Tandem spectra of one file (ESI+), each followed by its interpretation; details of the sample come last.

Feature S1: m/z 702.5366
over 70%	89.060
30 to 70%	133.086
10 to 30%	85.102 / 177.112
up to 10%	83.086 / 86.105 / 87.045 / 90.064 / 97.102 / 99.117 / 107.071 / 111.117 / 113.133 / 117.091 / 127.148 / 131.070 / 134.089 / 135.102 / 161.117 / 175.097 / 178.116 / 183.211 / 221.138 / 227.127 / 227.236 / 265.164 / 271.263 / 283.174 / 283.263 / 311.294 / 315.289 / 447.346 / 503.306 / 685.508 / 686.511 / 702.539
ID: C35H76NO12+; most likely C35H72O12 as [M+NH4]+. No structure assigned. Class: Organooxygen compounds. Retention time: 5.6 min.
Candidates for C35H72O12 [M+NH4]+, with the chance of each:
  0.30 CCCCCCCCCCCCCOCCOCCOCCOCCOCCOCCOCCOCCOCCOCCOCCO
  0.08 CC(C)CCCCCCCCCCOCCOCCOCCOCCOCCOCCOCCOCCOCCOCCOCCO
  0.62 something else
Peak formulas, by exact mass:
  702.539 C35H76NO12+ precursor
  221.138 C10H21O5+
  177.112 C8H17O4+
  117.091 C6H13O2+
  89.060 C4H9O2+
  87.045 C4H7O2+
  85.102 C6H13+

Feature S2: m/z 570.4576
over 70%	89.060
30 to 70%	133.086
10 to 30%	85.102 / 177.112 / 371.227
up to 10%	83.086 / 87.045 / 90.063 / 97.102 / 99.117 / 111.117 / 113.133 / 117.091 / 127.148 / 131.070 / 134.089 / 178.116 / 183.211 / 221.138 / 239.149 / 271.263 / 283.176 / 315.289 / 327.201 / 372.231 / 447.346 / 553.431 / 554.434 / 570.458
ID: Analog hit: Polidocanol | CCCCCCCCCCCCOCCOCCOCCOCCOCCOCCOCCOCCOCCO | [M+NH4]+ | delta -30.0106 | -CH2O. Formula C29H60O9, [M+NH4]+. Treat the relationship as a lead only. Retention time: 5.6 min.
Peak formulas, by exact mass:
  570.458 C29H64NO9+ precursor
  553.431 C29H61O9+ (NH3 lost)
  371.227 C16H35O9+
  327.201 C14H31O8+
  283.176 C12H27O7+
  271.263 C17H35O2+
  239.149 C10H23O6+
  221.138 C10H21O5+
  183.211 C13H27+
  177.112 C8H17O4+
  131.070 C6H11O3+
  127.148 C9H19+
  117.091 C6H13O2+
  113.133 C8H17+
  111.117 C8H15+
  99.117 C7H15+
  97.102 C7H13+
  89.060 C4H9O2+
  87.045 C4H7O2+
  85.102 C6H13+
  83.086 C6H11+

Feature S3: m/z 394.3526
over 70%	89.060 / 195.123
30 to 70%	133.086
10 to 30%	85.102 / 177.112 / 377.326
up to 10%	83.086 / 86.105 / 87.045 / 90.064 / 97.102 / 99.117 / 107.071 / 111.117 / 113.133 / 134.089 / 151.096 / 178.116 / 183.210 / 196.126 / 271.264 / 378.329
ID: C21H48NO5+; most likely C21H44O5 as [M+NH4]+. No structure assigned. Class: Organooxygen compounds. Retention time: 5.7 min.
Candidates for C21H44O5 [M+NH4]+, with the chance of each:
  0.30 2-[2-[2-(2-tridecoxyethoxy)ethoxy]ethoxy]ethanol, CCCCCCCCCCCCCOCCOCCOCCOCCO
  0.05 2-[2-[2-[2-(11-methyldodecoxy)ethoxy]ethoxy]ethoxy]ethanol, CC(C)CCCCCCCCCCOCCOCCOCCOCCO
  0.65 something else
Peak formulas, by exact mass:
  377.326 C21H45O5+ (NH3 lost)
  195.123 C8H19O5+
  151.096 C6H15O4+
  107.071 C4H11O3+
  85.102 C6H13+

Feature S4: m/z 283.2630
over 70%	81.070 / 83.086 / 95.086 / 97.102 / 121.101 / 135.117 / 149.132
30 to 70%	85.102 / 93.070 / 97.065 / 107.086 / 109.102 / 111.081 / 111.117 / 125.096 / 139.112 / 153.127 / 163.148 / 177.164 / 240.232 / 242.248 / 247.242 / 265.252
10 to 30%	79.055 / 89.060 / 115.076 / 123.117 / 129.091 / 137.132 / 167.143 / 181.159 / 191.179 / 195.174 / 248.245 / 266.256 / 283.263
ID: The ion is C18H35O2+. Retention time: 5.7 min.
Peak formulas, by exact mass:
  283.263 C18H35O2+ precursor
  265.252 C18H33O+ (H2O lost)
  247.242 C18H31+ (2 H2O lost)
  195.174 C13H23O+ (C5H12O lost)
  181.159 C12H21O+
  167.143 C11H19O+
  153.127 C10H17O+
  149.132 C11H17+
  139.112 C9H15O+
  137.132 C10H17+
  135.117 C10H15+
  129.091 C7H13O2+
  125.096 C8H13O+
  123.117 C9H15+
  121.101 C9H13+
  115.076 C6H11O2+
  111.117 C8H15+
  111.081 C7H11O+
  109.102 C8H13+
  107.086 C8H11+
  97.102 C7H13+
  97.065 C6H9O+
  95.086 C7H11+
  93.070 C7H9+
  85.102 C6H13+
  83.086 C6H11+
  81.070 C6H9+
  79.055 C6H7+

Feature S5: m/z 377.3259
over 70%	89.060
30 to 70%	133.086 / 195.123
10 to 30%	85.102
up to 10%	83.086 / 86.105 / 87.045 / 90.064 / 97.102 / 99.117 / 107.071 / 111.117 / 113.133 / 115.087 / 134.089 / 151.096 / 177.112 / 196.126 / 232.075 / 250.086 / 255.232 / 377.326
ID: C21H45O5+; most likely C21H44O5 as [M+H]+. No structure assigned. Class: Organooxygen compounds. Retention time: 5.7 min.
Candidates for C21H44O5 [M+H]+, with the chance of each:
  0.43 2-[2-[2-(2-tridecoxyethoxy)ethoxy]ethoxy]ethanol, CCCCCCCCCCCCCOCCOCCOCCOCCO
  0.05 2-[2-[2-[2-(11-methyldodecoxy)ethoxy]ethoxy]ethoxy]ethanol, CC(C)CCCCCCCCCCOCCOCCOCCOCCO
  0.52 something else
Peak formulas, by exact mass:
  377.326 C21H45O5+ precursor
  195.123 C8H19O5+
  151.096 C6H15O4+
  107.071 C4H11O3+
  85.102 C6H13+

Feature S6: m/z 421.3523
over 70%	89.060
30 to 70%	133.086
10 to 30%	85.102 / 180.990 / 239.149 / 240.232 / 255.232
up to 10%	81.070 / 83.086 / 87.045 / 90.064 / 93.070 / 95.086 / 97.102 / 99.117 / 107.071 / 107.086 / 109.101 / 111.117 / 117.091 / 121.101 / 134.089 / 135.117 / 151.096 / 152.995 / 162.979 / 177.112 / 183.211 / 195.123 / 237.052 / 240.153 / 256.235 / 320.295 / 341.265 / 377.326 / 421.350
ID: C23H49O6+; most likely C23H48O6 as [M+H]+. No structure assigned. Class: Organooxygen compounds. Retention time: 5.7 min.
Candidates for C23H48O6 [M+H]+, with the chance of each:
  0.30 2-[2-[2-[2-(2-tridecoxyethoxy)ethoxy]ethoxy]ethoxy]ethanol, CCCCCCCCCCCCCOCCOCCOCCOCCOCCO
  0.70 something else
Peak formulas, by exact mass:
  421.350 C23H49O6+ precursor
  377.326 C21H45O5+ (C2H4O lost)
  239.149 C10H23O6+
  195.123 C8H19O5+
  151.096 C6H15O4+
  85.102 C6H13+

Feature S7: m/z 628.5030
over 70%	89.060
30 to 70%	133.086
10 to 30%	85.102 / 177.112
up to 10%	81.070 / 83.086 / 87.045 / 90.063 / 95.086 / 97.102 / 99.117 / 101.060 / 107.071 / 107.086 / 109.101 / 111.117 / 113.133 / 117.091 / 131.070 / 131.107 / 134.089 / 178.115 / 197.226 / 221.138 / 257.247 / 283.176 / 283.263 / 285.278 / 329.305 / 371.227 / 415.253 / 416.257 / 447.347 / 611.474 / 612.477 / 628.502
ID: C32H70NO10+; most likely C32H66O10 as [M+NH4]+. No structure assigned. Class: Organooxygen compounds. Retention time: 5.7 min.
Candidates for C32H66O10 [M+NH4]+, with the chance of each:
  0.50 CCCCCCCCCCCCCCOCCOCCOCCOCCOCCOCCOCCOCCOCCO
  0.50 something else
Peak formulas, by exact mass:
  628.502 C32H70NO10+ precursor
  611.474 C32H67O10+ (NH3 lost)
  415.253 C18H39O10+
  283.263 C18H35O2+
  221.138 C10H21O5+
  177.112 C8H17O4+
  117.091 C6H13O2+
  97.102 C7H13+
  89.060 C4H9O2+
  87.045 C4H7O2+
  85.102 C6H13+

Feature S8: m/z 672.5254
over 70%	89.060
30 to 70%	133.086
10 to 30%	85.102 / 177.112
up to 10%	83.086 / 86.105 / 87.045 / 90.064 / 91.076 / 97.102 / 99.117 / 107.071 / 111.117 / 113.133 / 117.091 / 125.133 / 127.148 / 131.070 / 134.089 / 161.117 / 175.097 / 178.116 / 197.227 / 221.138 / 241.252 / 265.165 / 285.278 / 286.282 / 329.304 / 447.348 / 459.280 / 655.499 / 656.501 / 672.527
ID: C34H74NO11+; most likely C34H70O11 as [M+NH4]+. No structure assigned. Class: Organooxygen compounds. Retention time: 5.8 min.
Candidates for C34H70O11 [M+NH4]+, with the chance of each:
  0.50 CCCCCCCCCCCCCCOCCOCCOCCOCCOCCOCCOCCOCCOCCOCCO
  0.50 something else
Peak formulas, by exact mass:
  672.527 C34H74NO11+ precursor
  285.278 C18H37O2+
  177.112 C8H17O4+
  117.091 C6H13O2+
  97.102 C7H13+
  89.060 C4H9O2+
  87.045 C4H7O2+
  85.102 C6H13+

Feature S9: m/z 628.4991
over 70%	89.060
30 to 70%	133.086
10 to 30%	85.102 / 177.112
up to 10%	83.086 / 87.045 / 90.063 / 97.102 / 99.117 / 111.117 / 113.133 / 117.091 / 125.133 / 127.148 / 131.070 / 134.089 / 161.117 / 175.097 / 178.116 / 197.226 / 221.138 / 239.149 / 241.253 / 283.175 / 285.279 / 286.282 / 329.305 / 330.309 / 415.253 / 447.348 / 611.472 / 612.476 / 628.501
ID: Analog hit: Polidocanol | CCCCCCCCCCCCOCCOCCOCCOCCOCCOCCOCCOCCOCCO | [M+NH4]+ | delta +28.0313 | +C2H4. Ion C32H70NO10+, neutral C32H66O10. Reads as C2H4 more (chain two carbons longer, or two methyls). The link is tentative. Retention time: 5.8 min.
Peak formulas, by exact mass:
  628.501 C32H70NO10+ precursor
  611.472 C32H67O10+ (NH3 lost)
  415.253 C18H39O10+
  329.305 C20H41O3+
  285.279 C18H37O2+
  283.175 C12H27O7+
  241.253 C16H33O+
  239.149 C10H23O6+
  221.138 C10H21O5+
  197.226 C14H29+
  177.112 C8H17O4+
  175.097 C8H15O4+
  161.117 C8H17O3+
  131.070 C6H11O3+
  127.148 C9H19+
  125.133 C9H17+
  117.091 C6H13O2+
  113.133 C8H17+
  111.117 C8H15+
  99.117 C7H15+
  97.102 C7H13+
  89.060 C4H9O2+
  87.045 C4H7O2+
  85.102 C6H13+
  83.086 C6H11+

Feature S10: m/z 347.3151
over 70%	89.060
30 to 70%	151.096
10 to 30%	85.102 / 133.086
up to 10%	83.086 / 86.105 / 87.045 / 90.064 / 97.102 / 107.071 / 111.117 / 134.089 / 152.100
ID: The ion is C20H43O4+. Class: Organooxygen compounds. Retention time: 5.9 min.
Peak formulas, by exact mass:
  151.096 C6H15O4+
  107.071 C4H11O3+
  85.102 C6H13+

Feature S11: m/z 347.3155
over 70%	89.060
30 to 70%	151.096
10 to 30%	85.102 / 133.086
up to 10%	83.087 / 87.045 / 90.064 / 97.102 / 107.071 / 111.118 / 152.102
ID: The ion is C20H43O4+. Class: Organooxygen compounds. Retention time: 6.0 min.
Peak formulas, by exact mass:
  151.096 C6H15O4+
  107.071 C4H11O3+
  87.045 C4H7O2+
  85.102 C6H13+

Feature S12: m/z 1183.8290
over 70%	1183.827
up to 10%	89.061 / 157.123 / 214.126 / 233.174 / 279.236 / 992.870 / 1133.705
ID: Not annotated. Retention time: 6.2 min.

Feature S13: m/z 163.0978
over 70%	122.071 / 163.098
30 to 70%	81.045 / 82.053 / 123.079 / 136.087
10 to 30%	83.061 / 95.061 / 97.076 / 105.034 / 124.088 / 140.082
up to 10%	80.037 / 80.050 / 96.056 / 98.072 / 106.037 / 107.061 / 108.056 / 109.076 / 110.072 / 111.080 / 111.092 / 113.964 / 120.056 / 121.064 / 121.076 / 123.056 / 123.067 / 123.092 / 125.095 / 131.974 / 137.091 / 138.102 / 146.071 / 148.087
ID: The ion is C8H11N4+. Retention time: 6.3 min.
Peak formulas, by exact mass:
  163.098 C8H11N4+ precursor
  146.071 C8H8N3+ (NH3 lost)
  136.087 C7H10N3+ (HCN lost)
  124.088 C6H10N3+ (C2HN lost)
  123.092 C7H11N2+ (CN2 lost)
  123.079 C6H9N3+•
  123.067 C5H7N4+ (C3H4 lost)
  122.071 C6H8N3+ (C2H3N lost)
  121.076 C7H9N2+ (CH2N2 lost)
  120.056 C6H6N3+ (C2H5N lost)
  110.072 C5H8N3+ (C3H3N lost)
  109.076 C6H9N2+ (C2H2N2 lost)
  107.061 C6H7N2+ (C2H4N2 lost)
  98.072 C4H8N3+ (C4H3N lost)
  97.076 C5H9N2+ (C3H2N2 lost)
  95.061 C5H7N2+ (C3H4N2 lost)
  83.061 C4H7N2+ (C4H4N2 lost)
  81.045 C4H5N2+ (C4H6N2 lost)

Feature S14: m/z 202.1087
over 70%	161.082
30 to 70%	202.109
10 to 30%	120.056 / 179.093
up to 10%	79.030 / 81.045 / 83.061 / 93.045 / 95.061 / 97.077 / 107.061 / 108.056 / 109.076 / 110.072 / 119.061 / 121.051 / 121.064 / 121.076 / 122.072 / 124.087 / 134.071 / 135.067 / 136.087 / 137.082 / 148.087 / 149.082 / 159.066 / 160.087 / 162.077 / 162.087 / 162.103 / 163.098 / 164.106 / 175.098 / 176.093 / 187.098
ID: The ion is C10H12N5+. Retention time: 6.4 min.
Peak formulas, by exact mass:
  202.109 C10H12N5+ precursor
  175.098 C9H11N4+ (HCN lost)
  163.098 C8H11N4+ (C2HN lost)
  161.082 C8H9N4+ (C2H3N lost)
  136.087 C7H10N3+ (C3H2N2 lost)
  135.067 C6H7N4+ (C4H5N lost)
  134.071 C7H8N3+ (C3H4N2 lost)
  122.072 C6H8N3+ (C4H4N2 lost)
  120.056 C6H6N3+ (C4H6N2 lost)
  95.061 C5H7N2+
  93.045 C5H5N2+
  79.030 C4H3N2+

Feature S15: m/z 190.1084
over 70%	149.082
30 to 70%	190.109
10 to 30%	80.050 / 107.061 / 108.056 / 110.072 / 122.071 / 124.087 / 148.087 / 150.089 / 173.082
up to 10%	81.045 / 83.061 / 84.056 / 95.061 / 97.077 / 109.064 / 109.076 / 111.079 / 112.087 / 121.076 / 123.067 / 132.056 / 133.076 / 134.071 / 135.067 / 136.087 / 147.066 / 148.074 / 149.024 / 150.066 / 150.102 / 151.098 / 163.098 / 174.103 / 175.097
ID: The ion is C9H12N5+. Retention time: 6.4 min.
Peak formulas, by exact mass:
  190.109 C9H12N5+ precursor
  173.082 C9H9N4+ (NH3 lost)
  163.098 C8H11N4+ (HCN lost)
  151.098 C7H11N4+ (C2HN lost)
  150.102 C8H12N3+ (CN2 lost)
  149.082 C7H9N4+ (C2H3N lost)
  148.087 C8H10N3+ (CH2N2 lost)
  136.087 C7H10N3+ (C2H2N2 lost)
  134.071 C7H8N3+ (C2H4N2 lost)
  124.087 C6H10N3+ (C3H2N2 lost)
  122.071 C6H8N3+ (C3H4N2 lost)
  110.072 C5H8N3+ (C4H4N2 lost)
  109.076 C6H9N2+ (C3H3N3 lost)
  108.056 C5H6N3+ (C4H6N2 lost)
  107.061 C6H7N2+ (C3H5N3 lost)
  95.061 C5H7N2+ (C4H5N3 lost)
  83.061 C4H7N2+
  81.045 C4H5N2+
  80.050 C5H6N+

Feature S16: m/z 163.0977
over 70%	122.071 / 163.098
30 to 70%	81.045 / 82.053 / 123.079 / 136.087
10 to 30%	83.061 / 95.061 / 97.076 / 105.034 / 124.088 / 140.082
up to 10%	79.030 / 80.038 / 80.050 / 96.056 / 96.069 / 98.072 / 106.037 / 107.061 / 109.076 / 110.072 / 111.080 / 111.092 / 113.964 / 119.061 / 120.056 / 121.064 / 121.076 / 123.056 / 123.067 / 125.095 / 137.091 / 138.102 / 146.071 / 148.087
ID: The ion is C8H11N4+. Retention time: 6.4 min.
Peak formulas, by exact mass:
  163.098 C8H11N4+ precursor
  146.071 C8H8N3+ (NH3 lost)
  136.087 C7H10N3+ (HCN lost)
  124.088 C6H10N3+ (C2HN lost)
  123.079 C6H9N3+•
  123.067 C5H7N4+ (C3H4 lost)
  122.071 C6H8N3+ (C2H3N lost)
  121.076 C7H9N2+ (CH2N2 lost)
  120.056 C6H6N3+ (C2H5N lost)
  107.061 C6H7N2+ (C2H4N2 lost)
  98.072 C4H8N3+ (C4H3N lost)
  97.076 C5H9N2+ (C3H2N2 lost)
  95.061 C5H7N2+ (C3H4N2 lost)
  83.061 C4H7N2+ (C4H4N2 lost)
  81.045 C4H5N2+ (C4H6N2 lost)

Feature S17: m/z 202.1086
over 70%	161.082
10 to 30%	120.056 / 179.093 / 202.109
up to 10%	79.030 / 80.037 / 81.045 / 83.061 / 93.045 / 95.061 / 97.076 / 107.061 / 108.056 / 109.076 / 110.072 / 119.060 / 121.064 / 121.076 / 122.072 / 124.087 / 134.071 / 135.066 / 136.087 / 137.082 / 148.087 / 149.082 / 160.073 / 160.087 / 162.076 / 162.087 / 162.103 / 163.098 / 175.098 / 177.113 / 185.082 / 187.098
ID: The ion is C10H12N5+. Retention time: 6.5 min.
Peak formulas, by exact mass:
  202.109 C10H12N5+ precursor
  163.098 C8H11N4+ (C2HN lost)
  161.082 C8H9N4+ (C2H3N lost)
  135.066 C6H7N4+ (C4H5N lost)
  134.071 C7H8N3+ (C3H4N2 lost)
  122.072 C6H8N3+ (C4H4N2 lost)
  120.056 C6H6N3+ (C4H6N2 lost)
  93.045 C5H5N2+
  79.030 C4H3N2+

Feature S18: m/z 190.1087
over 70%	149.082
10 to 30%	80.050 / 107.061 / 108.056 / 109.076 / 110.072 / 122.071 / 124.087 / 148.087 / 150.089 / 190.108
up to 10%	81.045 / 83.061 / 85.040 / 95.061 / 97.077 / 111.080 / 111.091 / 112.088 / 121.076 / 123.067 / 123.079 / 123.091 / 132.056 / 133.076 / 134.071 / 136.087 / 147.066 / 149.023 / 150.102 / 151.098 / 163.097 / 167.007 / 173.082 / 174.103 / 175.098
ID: The ion is C9H12N5+. Retention time: 6.5 min.
Peak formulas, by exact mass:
  190.108 C9H12N5+ precursor
  173.082 C9H9N4+ (NH3 lost)
  163.097 C8H11N4+ (HCN lost)
  151.098 C7H11N4+ (C2HN lost)
  150.102 C8H12N3+ (CN2 lost)
  149.082 C7H9N4+ (C2H3N lost)
  148.087 C8H10N3+ (CH2N2 lost)
  136.087 C7H10N3+ (C2H2N2 lost)
  134.071 C7H8N3+ (C2H4N2 lost)
  124.087 C6H10N3+ (C3H2N2 lost)
  122.071 C6H8N3+ (C3H4N2 lost)
  110.072 C5H8N3+ (C4H4N2 lost)
  109.076 C6H9N2+ (C3H3N3 lost)
  108.056 C5H6N3+ (C4H6N2 lost)
  107.061 C6H7N2+ (C3H5N3 lost)
  95.061 C5H7N2+ (C4H5N3 lost)
  83.061 C4H7N2+
  81.045 C4H5N2+
  80.050 C5H6N+

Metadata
Sample origin: Homo sapiens
MS platform: Q Exactive
Preparation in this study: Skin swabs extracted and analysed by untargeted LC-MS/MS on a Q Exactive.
Material: skin swab
Title: MS Person Group 2
Tags: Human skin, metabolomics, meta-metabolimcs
